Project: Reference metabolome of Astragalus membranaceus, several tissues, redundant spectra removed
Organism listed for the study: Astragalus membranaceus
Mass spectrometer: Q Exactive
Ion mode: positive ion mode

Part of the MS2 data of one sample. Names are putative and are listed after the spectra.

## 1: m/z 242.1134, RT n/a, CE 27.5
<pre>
54.0348 = 3
70.0658 = 2
86.0969 = 2
87.0447 = 89 C4H7O2+ (loss of C6H9N3O2)
114.0554 = 44 C5H8NO2+ (loss of C5H8N2O2)
129.0661 = 9 C5H9N2O2+ (loss of C5H7NO2)
129.1024 = 2
146.0938 = 2
200.1033 = 9 C8H14N3O3+ (loss of C2H2O)
225.1598 = 4
242.1136 = 100 precursor
</pre>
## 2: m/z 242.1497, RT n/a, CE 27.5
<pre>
56.0504 = 1 C3H6N+ (loss of C8H14N2O3)
72.0815 = 3 C4H10N+ (loss of C7H10N2O3)
74.0608 = 1 C3H8NO+ (loss of C8H12N2O2)
84.0452 = 2 C4H6NO+ (loss of C7H14N2O2)
100.0760 = 1 C5H10NO+ (loss of C6H10N2O2)
102.0555 = 4 C4H8NO2+ (loss of C7H12N2O)
128.0708 = 1 C6H10NO2+ (loss of C5H10N2O)
130.0500 = 5 C5H8NO3+ (loss of C6H12N2)
146.0810 = 2 C6H12NO3+ (loss of C5H8N2)
154.1226 = 4 C9H16NO+ (loss of C2H4N2O2)
156.1016 = 1 C8H14NO2+ (loss of C3H6N2O)
196.1449 = 2 C10H18N3O+ (loss of CH2O2)
200.1287 = 2 C10H18NO3+ (loss of CH2N2)
224.1393 = 1 C11H18N3O2+ (loss of H2O)
242.1498 = 100 precursor
</pre>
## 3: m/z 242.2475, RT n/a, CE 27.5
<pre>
74.0607 = 4
88.0763 = 100 C4H10NO+ (loss of C11H22)
118.9676 = 5
177.9805 = 7
212.2376 = 5 C14H30N+ (loss of CH2O)
242.2477 = 48 precursor
</pre>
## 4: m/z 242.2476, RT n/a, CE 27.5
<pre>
57.0706 = 3
74.0607 = 3
88.0763 = 100 C4H10NO+ (loss of C11H22)
118.9678 = 7
159.9700 = 2
177.9805 = 9
212.2371 = 5 C14H30N+ (loss of CH2O)
242.2477 = 48 precursor
</pre>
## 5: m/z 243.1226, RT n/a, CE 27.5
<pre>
67.0551 = 5 C5H7+ (loss of C7H12O5)
69.0344 = 5 C4H5O+ (loss of C8H14O4)
71.0499 = 4
79.0550 = 19 C6H7+ (loss of C6H12O5)
81.0706 = 18 C6H9+ (loss of C6H10O5)
83.0498 = 2
91.0549 = 5 C7H7+ (loss of C5H12O5)
93.0704 = 4 C7H9+ (loss of C5H10O5)
95.0497 = 5 C6H7O+ (loss of C6H12O4)
95.0861 = 3
97.0652 = 10 C6H9O+ (loss of C6H10O4)
99.0446 = 17 C5H7O2+ (loss of C7H12O3)
105.0706 = 10 C8H9+ (loss of C4H10O5)
107.0496 = 14 C7H7O+ (loss of C5H12O4)
107.0859 = 4
109.0650 = 6 C7H9O+ (loss of C5H10O4)
109.1015 = 33 C8H13+ (loss of C4H6O5)
111.0443 = 5 C6H7O2+ (loss of C6H12O3)
119.0859 = 12 C9H11+ (loss of C3H8O5)
121.0645 = 5 C8H9O+ (loss of C4H10O4)
125.0600 = 4
128.0626 = 2
129.0698 = 3
133.1013 = 14 C10H13+ (loss of C2H6O5)
137.0962 = 65 C9H13O+ (loss of C3H6O4)
143.0857 = 14 C11H11+ (loss of CH8O5)
145.1014 = 2
147.0805 = 22 C10H11O+ (loss of C2H8O4)
161.0961 = 100 C11H13O+ (loss of CH6O4)
163.1120 = 3
165.0911 = 55 C10H13O2+ (loss of C2H6O3)
171.0801 = 3
179.1069 = 8 C11H15O2+ (loss of CH2O2 + H2O)
189.0912 = 14 C12H13O2+ (loss of 3 H2O)
207.1015 = 15 C12H15O3+ (loss of 2 H2O)
</pre>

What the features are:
1 (242.1134): Ion C10H16N3O4+, likely [M+H]+ of C10H15N3O4; structure open.
2 (242.1497): The ion is C11H20N3O3+.
3 (242.2475): Ion C15H32NO+, likely [M+H]+ of C15H31NO; structure open.
4 (242.2476): Ion C15H32NO+, likely [M+H]+ of C15H31NO; structure open.
5 (243.1226): Ion C12H19O5+, likely [M+H]+ of C12H18O5; structure open.
